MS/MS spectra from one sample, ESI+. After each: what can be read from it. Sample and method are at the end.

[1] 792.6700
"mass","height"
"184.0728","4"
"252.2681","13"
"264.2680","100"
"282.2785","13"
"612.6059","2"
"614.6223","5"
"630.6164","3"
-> Likely formula C48H91NO8 ([M+H-H2O]+, ion C48H90NO7+). Likely class: Sphingolipids. (p = 0.99). Elutes at 61.9 min.

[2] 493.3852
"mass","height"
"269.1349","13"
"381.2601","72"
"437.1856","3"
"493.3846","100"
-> Likely formula C28H54O5 ([M+Na]+, ion C28H54NaO5+). (p = 0.96). Elutes at 54.5 min.
Chance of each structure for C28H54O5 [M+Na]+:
  0.05 dioctyl 2-(8-hydroxyoctyl)-2-methylpropanedioate, CCCCCCCCOC(=O)C(C)(CCCCCCCCO)C(=O)OCCCCCCCC
  0.05 2-ethylhexyl 6-[6-(2-ethylhexoxy)-6-oxohexoxy]hexanoate, CCCCC(CC)COC(=O)CCCCCOCCCCCC(=O)OCC(CC)CCCC
  0.90 none of these

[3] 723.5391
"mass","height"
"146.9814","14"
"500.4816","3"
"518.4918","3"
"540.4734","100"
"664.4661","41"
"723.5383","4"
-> Lipid SM 34:2;O2 (C39H77N2O6P, [M+Na]+); chains and positions are not fixed. (p = 0.99). Elutes at 48.6 min.

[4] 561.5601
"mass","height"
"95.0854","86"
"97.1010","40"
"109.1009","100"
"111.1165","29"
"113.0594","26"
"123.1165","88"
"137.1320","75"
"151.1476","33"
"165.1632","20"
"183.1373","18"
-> Best ion formula, uncertain: C38H73O2+. (p = 0.78). Elutes at 64.1 min.

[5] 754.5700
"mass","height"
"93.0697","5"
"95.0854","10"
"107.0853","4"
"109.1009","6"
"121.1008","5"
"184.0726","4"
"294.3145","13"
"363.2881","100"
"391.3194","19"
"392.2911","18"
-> Ion formula C43H81NO7P+; adduct and structure open. Likely class: Glycerophospholipids. (p = 1.00). Elutes at 60.6 min.

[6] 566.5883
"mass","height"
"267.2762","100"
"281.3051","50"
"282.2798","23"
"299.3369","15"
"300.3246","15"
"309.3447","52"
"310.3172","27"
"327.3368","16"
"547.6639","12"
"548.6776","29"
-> No confident match or formula. Elutes at 62.0 min.

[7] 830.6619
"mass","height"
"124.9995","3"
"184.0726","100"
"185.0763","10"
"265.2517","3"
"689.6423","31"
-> Ion formula C47H93NO8P+; adduct and structure open. Likely class: Glycerophospholipids. (p = 0.97). Elutes at 66.6 min.

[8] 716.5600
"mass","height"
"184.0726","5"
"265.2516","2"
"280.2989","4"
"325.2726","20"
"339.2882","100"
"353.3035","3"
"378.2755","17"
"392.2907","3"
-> Likely formula C40H78NO7P ([M+H]+, ion C40H79NO7P+). Likely class: Glycerophospholipids. (p = 0.97). Elutes at 60.5 min.

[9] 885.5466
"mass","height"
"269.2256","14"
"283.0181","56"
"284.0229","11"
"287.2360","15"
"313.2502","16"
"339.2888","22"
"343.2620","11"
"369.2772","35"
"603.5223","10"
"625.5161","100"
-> Lipid PI 38:5 (C47H81O13P, [M+H]+); chains and positions are not fixed. Another ion of the same compound would help confirm this. (p = 0.90). Elutes at 48.1 min.

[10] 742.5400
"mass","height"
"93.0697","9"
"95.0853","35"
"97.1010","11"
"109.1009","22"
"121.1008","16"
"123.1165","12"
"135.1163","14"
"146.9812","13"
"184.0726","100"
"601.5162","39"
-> Ion formula C41H77NO8P+; adduct and structure open. Likely class: Glycerophospholipids. (p = 1.00). Elutes at 55.6 min.

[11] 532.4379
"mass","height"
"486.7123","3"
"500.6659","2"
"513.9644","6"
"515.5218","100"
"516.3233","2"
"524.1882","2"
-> No annotation. Elutes at 58.7 min.

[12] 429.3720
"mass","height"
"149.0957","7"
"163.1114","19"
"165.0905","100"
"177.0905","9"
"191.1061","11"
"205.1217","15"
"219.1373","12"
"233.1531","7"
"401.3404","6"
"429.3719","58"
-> Assigned ions: 219.1373 C14H19O2+, 205.1217 C13H17O2+, 191.1061 C12H15O2+, 177.0905 C11H13O2+, 165.0905 C10H13O2+, 163.1114 C11H15O+. Ion formula C29H49O2+; adduct and structure open. Likely class: Prenol lipids. (p = 0.99). Elutes at 48.8 min.
Chance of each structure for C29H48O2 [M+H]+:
  0.27 Cc1c(C)c2c(c(C)c1O)C=CC(C)(CCCC(C)CCCC(C)CCCC(C)C)O2
  0.04 C=C(C)C(CCC(C)CCCC(C)C)CCC1(C)CCc2c(C)c(O)c(C)c(C)c2O1
  0.69 none of these

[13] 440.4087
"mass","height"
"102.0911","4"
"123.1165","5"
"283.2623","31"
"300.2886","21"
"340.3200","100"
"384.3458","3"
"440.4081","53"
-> Likely formula C27H53NO3 ([M+H]+, ion C27H54NO3+). (p = 0.95). Elutes at 46.3 min.
Chance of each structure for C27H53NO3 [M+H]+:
  0.20 CCCCCCCCCCCCCCCC(=O)OCCN1C(C)(C)CC(O)CC1(C)C (in silico)
  0.80 none of these

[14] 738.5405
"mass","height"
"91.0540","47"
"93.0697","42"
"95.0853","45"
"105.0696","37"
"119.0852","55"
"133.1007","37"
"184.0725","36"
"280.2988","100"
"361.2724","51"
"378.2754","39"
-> Ion formula C42H77NO7P+; adduct and structure open. Likely class: Glycerophospholipids. (p = 1.00). Elutes at 57.7 min.

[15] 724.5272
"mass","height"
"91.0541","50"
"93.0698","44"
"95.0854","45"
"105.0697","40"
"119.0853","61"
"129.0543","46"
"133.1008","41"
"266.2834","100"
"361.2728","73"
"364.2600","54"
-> Fragment formulas: 361.2728 C23H37O3+, 266.2834 C18H36N+, 129.0543 C6H9O3+, 119.0853 C9H11+, 95.0854 C7H11+, 91.0541 C7H7+. Ion formula C41H75NO7P+; adduct and structure open. Likely class: Glycerophospholipids. (p = 1.00). Elutes at 56.5 min.

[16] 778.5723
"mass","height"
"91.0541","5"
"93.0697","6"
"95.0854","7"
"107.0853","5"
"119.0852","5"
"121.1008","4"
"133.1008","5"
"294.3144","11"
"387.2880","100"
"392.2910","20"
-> Ion formula C45H81NO7P+; adduct and structure open. Likely class: Glycerophospholipids. (p = 1.00). Elutes at 59.8 min.

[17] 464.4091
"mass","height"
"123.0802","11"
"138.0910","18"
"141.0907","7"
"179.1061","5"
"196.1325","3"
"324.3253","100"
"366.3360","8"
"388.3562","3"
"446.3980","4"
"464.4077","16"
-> Likely formula C29H53NO3 ([M+H]+, ion C29H54NO3+). (p = 0.82). Elutes at 49.9 min.

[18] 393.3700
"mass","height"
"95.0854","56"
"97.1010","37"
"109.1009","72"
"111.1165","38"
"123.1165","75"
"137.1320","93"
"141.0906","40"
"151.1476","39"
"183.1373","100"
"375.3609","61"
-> Best ion formula, uncertain: C26H49O2+. (p = 0.82). Elutes at 46.6 min.

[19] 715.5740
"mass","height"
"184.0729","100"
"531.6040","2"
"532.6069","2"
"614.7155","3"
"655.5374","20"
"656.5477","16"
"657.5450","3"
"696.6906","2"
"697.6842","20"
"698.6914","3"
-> sphingomyelin; SM 35:2;O2; C40H79N2O6P; [M+H]+. Only the total of carbons and double bonds is known. Elutes at 51.3 min.

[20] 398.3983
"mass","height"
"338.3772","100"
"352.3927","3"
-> Likely formula C25H51NO2 ([M+H]+, ion C25H52NO2+). (p = 0.97). Elutes at 58.3 min.

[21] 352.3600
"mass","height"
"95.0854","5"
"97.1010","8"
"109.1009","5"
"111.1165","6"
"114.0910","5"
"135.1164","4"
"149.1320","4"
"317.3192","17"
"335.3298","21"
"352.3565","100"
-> Assigned ions: 335.3298 C23H43O+, 317.3192 C23H41+. Likely formula C23H45NO ([M+H]+, ion C23H46NO+). Likely class: Fatty Acyls. (p = 0.97). Elutes at 45.5 min.

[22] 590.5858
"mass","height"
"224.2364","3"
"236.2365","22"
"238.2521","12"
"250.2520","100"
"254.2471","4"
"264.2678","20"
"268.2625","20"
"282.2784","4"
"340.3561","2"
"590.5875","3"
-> Lipid Cer 39:1;O2 (C39H77NO3, [M+H-H2O]+); chains and positions are not fixed. (p = 0.94). Elutes at 63.4 min.

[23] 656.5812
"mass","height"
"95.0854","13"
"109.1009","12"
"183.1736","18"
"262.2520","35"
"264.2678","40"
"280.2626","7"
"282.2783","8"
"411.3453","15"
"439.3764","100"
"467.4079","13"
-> Ion formula C39H78NO6+; adduct and structure open. Likely class: Glycerolipids. (p = 1.00). Elutes at 64.6 min.

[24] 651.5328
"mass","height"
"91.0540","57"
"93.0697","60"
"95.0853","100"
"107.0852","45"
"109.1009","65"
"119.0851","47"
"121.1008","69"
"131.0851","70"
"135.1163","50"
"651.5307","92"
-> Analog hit: DG 36:6 | [M+H-H2O]+ | delta +56.0626 | +C4H8. That gives C43H71O4+. The link is tentative. Elutes at 49.0 min.

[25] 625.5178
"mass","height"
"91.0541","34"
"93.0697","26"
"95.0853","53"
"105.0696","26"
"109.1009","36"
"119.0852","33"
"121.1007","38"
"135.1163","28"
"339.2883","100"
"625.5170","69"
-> Peaks explained: 339.2883 C21H39O3+, 121.1007 C9H13+, 95.0853 C7H11+. Level 4: C41H69O4+. Elutes at 49.0 min.

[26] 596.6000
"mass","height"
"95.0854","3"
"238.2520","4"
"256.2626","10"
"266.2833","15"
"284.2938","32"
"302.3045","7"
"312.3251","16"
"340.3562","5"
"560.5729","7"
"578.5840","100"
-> Likely formula C38H77NO3 ([M+H]+, ion C38H78NO3+). Likely class: Sphingolipids. (p = 0.99). Elutes at 63.0 min.

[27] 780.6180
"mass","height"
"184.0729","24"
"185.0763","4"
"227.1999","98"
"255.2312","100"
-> Main product ions: 255.2312 C16H31O2+, 227.1999 C14H27O2+. Likely formula C42H82O11 ([M+NH4]+, ion C42H86NO11+). Likely class: Glycerolipids. (p = 0.96). Elutes at 48.4 min.
Chance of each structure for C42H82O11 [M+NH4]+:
  0.21 CCCCCCCCCCCCCC(=O)OCCOCCOCCOCCOCCOCCOCCOCCOC(=O)CCCCCCCCCCC (in silico)
  0.79 none of these

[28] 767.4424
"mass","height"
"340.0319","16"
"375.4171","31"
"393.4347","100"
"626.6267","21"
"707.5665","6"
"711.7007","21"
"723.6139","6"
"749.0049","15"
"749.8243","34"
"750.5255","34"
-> Not annotated. Elutes at 65.5 min.

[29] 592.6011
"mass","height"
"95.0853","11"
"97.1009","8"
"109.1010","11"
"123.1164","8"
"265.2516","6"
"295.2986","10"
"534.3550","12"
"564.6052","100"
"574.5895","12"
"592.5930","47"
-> Fragment formulas: 574.5895 C39H76NO+, 564.6052 C38H78NO+, 295.2986 C20H39O+, 109.1010 C8H13+, 97.1009 C7H13+, 95.0853 C7H11+. Ion formula C39H78NO2+; adduct and structure open. (p = 0.98). Elutes at 64.5 min.

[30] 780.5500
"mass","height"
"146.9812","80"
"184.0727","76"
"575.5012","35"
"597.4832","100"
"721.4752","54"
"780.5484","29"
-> Likely formula C42H80NO8P ([M+Na]+, ion C42H80NNaO8P+). Likely class: Glycerophospholipids. (p = 0.96). Elutes at 55.2 min.

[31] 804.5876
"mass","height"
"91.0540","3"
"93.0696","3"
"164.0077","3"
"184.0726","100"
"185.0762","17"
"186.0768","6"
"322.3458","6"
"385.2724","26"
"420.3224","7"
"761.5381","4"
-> Assigned ions: 322.3458 C22H44N+, 184.0726 C5H15NO4P+. Ion formula C47H83NO7P+; adduct and structure open. Likely class: Glycerophospholipids. (p = 0.98). Elutes at 61.8 min.

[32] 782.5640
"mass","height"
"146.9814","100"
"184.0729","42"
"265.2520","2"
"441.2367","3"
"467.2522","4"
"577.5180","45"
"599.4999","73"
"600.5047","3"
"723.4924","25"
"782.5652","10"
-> Fragment formulas: 723.4924 C39H73NaO8P+, 467.2522 C23H41NaO6P+, 146.9814 C2H5NaO4P+. Lipid PC 34:1 (C42H82NO8P, [M+Na]+); chains and positions are not fixed. (p = 0.97). Elutes at 57.2 min.

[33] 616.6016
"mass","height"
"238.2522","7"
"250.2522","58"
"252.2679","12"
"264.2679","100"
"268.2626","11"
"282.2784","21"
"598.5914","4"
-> Ion formula C41H78NO2+; adduct and structure open. Likely class: Sphingolipids. (p = 0.99). Elutes at 63.3 min.

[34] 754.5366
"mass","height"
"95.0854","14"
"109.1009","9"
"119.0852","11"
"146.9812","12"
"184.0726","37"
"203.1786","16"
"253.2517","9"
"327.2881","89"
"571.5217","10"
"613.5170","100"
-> Ion formula C42H77NO8P+; adduct and structure open. Likely class: Glycerophospholipids. (p = 1.00). Elutes at 56.6 min.

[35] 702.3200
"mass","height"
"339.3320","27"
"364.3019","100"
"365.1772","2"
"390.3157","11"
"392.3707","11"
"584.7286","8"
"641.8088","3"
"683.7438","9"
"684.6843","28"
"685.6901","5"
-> Not annotated. Elutes at 60.3 min.

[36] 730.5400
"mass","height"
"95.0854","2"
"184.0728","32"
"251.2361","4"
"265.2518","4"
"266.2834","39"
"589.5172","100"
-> Ion formula C40H77NO8P+; adduct and structure open. Likely class: Glycerophospholipids. (p = 0.99). Elutes at 56.4 min.

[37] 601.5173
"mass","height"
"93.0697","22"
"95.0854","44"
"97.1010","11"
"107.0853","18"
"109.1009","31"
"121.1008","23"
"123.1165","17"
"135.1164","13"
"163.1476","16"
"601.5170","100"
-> Likely formula C39H70O5 ([M+H-H2O]+, ion C39H69O4+). Likely class: Glycerolipids. (p = 0.96). Elutes at 49.4 min.

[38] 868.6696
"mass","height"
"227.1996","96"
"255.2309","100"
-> Likely formula C46H90O13 ([M+NH4]+, ion C46H94NO13+). Likely class: Glycerolipids. (p = 0.93). Elutes at 45.9 min.
Chance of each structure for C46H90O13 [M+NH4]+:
  0.22 CCCCCCCCCCCCCC(=O)OCCOCCOCCOCCOCCOCCOCCOCCOCCOCCOC(=O)CCCCCCCCCCC (in silico)
  0.78 none of these

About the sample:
Organism or sample type: Homo sapiens
Acquired on: LTQ Orbitrap Velos
Material: primary lung fibroblasts
Treatment: icMERS-CoV infection
Method: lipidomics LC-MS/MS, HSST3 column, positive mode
Time: 0 h
Project: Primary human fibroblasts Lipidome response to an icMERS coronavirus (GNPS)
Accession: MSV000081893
